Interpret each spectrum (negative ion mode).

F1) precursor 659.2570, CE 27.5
LOW: [293.0475	211.0976	210.0544	196.0737	181.0511	137.0242]
MID: [374.1378	359.1137 [C19H19O7-]	194.0584	180.0429 [C9H8O4-•]	179.0350 [C9H7O4-]]
HIGH: [437.1828 [C22H29O9-]	389.1613 [C21H25O7-]	225.0772 [C11H13O5-]	195.0664 [C10H11O4-]	165.0194 [C8H5O4-]]
TOP: [59.0139 [C2H3O2-]]
Best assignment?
C30H43O16-; most likely C28H40O14 as [M+CH3COO]-. No structure assigned. (p = 0.93).
Possible structures for C28H40O14 [M+CH3COO]- (probability): 19% COc1cc(CCCO)cc(OC)c1OC(CO)C(O)c1cc(OC)c(OC2OC(CO)C(O)C(O)C2O)c(OC)c1 (in silico) | 81% something else

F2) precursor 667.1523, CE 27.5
LOW: [283.0617	175.0033	173.0242	59.0139 [C2H3O2-]]
MID: [413.0885 [C21H17O9-]	311.0569 [C17H11O6-]	117.0346 [C8H5O-]	60.9931 [CHO3-]]
HIGH: [577.1568 [C27H29O14- (C2H2O4 lost)]]
TOP: [293.0460 [C17H9O5-]	88.9880 [C2HO4-]]
Best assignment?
The ion is C29H31O18-. (p = 0.92).

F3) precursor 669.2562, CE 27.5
LOW: [491.1926	361.1659 [C20H25O6-]	165.0563	59.0139]
MID: [163.0401 [C9H7O3-]	119.0502 [C8H7O-]]
HIGH: [669.2562 [C35H41O13- (precursor)]	117.0346 [C8H5O-]]
TOP: [145.0296 [C9H5O2-]]
What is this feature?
C35H41O13-; most likely C35H42O13 as [M-H]-. No structure assigned. (p = 0.97).

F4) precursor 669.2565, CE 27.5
LOW: [316.1327	297.1146	226.0857	195.0662 [C10H11O4-]	193.0871	182.0589	179.0717 [C10H11O3-]	167.0716	149.0607	122.0371	71.0139]
MID: [669.2549 [C35H41O13- (precursor)]	343.1556 [C20H23O5-]	331.1552 [C19H23O5-]	328.1318	313.1081 [C18H17O5-]	212.0692	194.0586	192.0792	163.0402 [C9H7O3-]	161.0608 [C10H9O2-]	135.0453 [C8H7O2-]	119.0502 [C8H7O-]]
HIGH: [361.1662 [C20H25O6-]	180.0793 [C10H12O3-•]	117.0346 [C8H5O-]]
TOP: [307.0827 [C15H15O7-]	145.0296 [C9H5O2-]]
Annotation?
The ion is C35H41O13-. (p = 0.98).

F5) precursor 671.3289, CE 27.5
LOW: [399.2159	165.1286	161.0970	135.0813	116.9282	113.0245 [C5H5O3-]	110.0374	96.9601	95.0502	85.0294	83.0503 [C5H7O-]	81.0345	80.0268]
MID: [671.3207	653.3163	635.3080 [C33H47O12- (2 H2O lost)]	611.3805	461.2031 [C21H33O11-]	417.2272	253.0925 [C9H17O8-]	227.1287 [C12H19O4-]	181.1241 [C11H17O2-]	151.0760 [C9H11O2-]	135.0452 [C8H7O2-]	122.0370 [C7H6O2-•]	101.0243 [C4H5O3-]	97.0295 [C5H5O2-]	89.0245 [C3H5O3-]	71.0140 [C3H3O2-]]
HIGH: [449.3275 [C27H45O5-]	225.1130 [C12H17O4-]	163.1128 [C11H15O-]	109.0658 [C7H9O-]	59.0138 [C2H3O2-]]
TOP: [209.1183 [C12H17O3-]	207.1026 [C12H15O3-]]
Best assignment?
C33H51O14-; most likely C33H52O14 as [M-H]-. No structure assigned. (p = 0.78).

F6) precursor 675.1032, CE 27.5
LOW: [79.9574]
MID: [191.0562 [C7H11O6-]]
TOP: [96.9601 [HO4S-]]
Which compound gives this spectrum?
C30H27O16S-; most likely C30H28O16S as [M-H]-. No structure assigned. (p = 0.90).

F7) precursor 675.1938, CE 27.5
LOW: [111.0452 [C6H7O2-]	67.0189]
MID: [163.0401 [C9H7O3-]	119.0502 [C8H7O-]	87.0088 [C3H3O3-]	85.0295 [C4H5O2-]]
HIGH: [337.0934 [C16H17O8-]	173.0456 [C7H9O5-]	93.0345 [C6H5O-]]
TOP: [191.0563 [C7H11O6-]]
Which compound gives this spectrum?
The ion is C32H35O16-. (p = 0.95).

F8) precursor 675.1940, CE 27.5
LOW: [127.0402	93.0345]
MID: [337.0935 [C16H17O8-]	85.0295 [C4H5O2-]]
TOP: [191.0564 [C7H11O6-]]
Identity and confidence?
C32H35O16-; most likely C32H36O16 as [M-H]-. No structure assigned. (p = 0.98).
Possible structures for C32H36O16 [M-H]- (probability): 15% O=C(OC1CC(O)(C(=O)O)CC(O)C1O)C1C(c2ccc(O)cc2)C(C(=O)OC2CC(O)(C(=O)O)CC(O)C2O)C1c1ccc(O)cc1 (in silico) | 85% something else

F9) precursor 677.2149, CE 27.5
LOW: [323.0992	281.0883	131.0352 [C5H7O4-]	83.0141 [C4H3O2-]	57.0348]
MID: [341.1102 [C12H21O11-]	161.0456 [C6H9O5-]	155.0349 [C7H7O4-]	143.0347 [C6H7O4-]	119.0349 [C4H7O4-]	111.0453 [C6H7O2-]	99.0451 [C5H7O2-]	99.0090 [C4H3O3-]	87.0088 [C3H3O3-]	85.0296 [C4H5O2-]	83.0503 [C5H7O-]]
HIGH: [221.0670 [C8H13O7-]	179.0565 [C6H11O6-]	173.0456 [C7H9O5-]	137.0244 [C7H5O3-]	113.0245 [C5H5O3-]	101.0245 [C4H5O3-]	73.0295 [C3H5O2-]	71.0139 [C3H3O2-]]
TOP: [503.1627 [C18H31O16- (C7H10O5 lost)]	93.0346 [C6H5O-]	89.0245 [C3H5O3-]	59.0139 [C2H3O2-]]
What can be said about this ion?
The ion is C25H41O21-. (p = 0.94).

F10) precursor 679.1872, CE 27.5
LOW: [179.0342	161.0242	135.0451	127.0402	87.0086]
MID: [353.0879 [C16H17O9-]	93.0344 [C6H5O-]	85.0294 [C4H5O2-]]
TOP: [191.0561 [C7H11O6-]]
What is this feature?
C31H35O17-; most likely C31H36O17 as [M-H]-. No structure assigned. Class: Organooxygen compounds. (p = 0.99).

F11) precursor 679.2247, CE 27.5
LOW: [303.0514	241.0505	213.0564	199.0406 [C12H7O3-]	175.0399	169.0142	149.0249	135.0458 [C8H7O2-]	124.0166	59.0140]
MID: [178.9987	152.0117	150.0323 [C8H6O3-•]	133.0295 [C8H5O2-]	125.0245 [C6H5O3-]	123.0452 [C7H7O2-]	83.0139 [C4H3O2-]	65.0033 [C4HO-]]
HIGH: [151.0400 [C8H7O3-]	107.0140]
TOP: [465.1041 [C21H21O12-]	285.0406 [C15H9O6-]	151.0038]
Best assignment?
The ion is C32H39O16-. (p = 0.94).

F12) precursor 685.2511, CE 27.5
LOW: [361.1663 [C20H25O6-]	343.1553	328.1319	316.1315	313.1083	221.0455	212.0687	194.0582	192.0796	177.0556 [C10H9O3-]	161.0603 [C10H9O2-]	149.0609 [C9H9O2-]	134.0376	132.0215]
MID: [331.1558 [C19H23O5-]	180.0793 [C10H12O3-•]	179.0350 [C9H7O4-]]
HIGH: [685.2510 [C35H41O14- (precursor)]	323.0776 [C15H15O8-]	135.0453 [C8H7O2-]	133.0295 [C8H5O2-]]
TOP: [161.0245 [C9H5O3-]]
Which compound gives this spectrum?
C35H41O14-; most likely C35H42O14 as [M-H]-. No structure assigned. (p = 0.96).
Possible structures for C35H42O14 [M-H]- (probability): 11% COc1cc(CC(CO)C(CO)Cc2ccc(OC3OC(COC(=O)C=Cc4ccc(O)c(O)c4)C(O)C(O)C3O)c(OC)c2)ccc1O (in silico) | 89% something else

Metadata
Source given for the study: Illicium henryi
Instrument: Q Exactive
Title: Reference metabolome of Illicium henryi, several tissues, redundant spectra removed
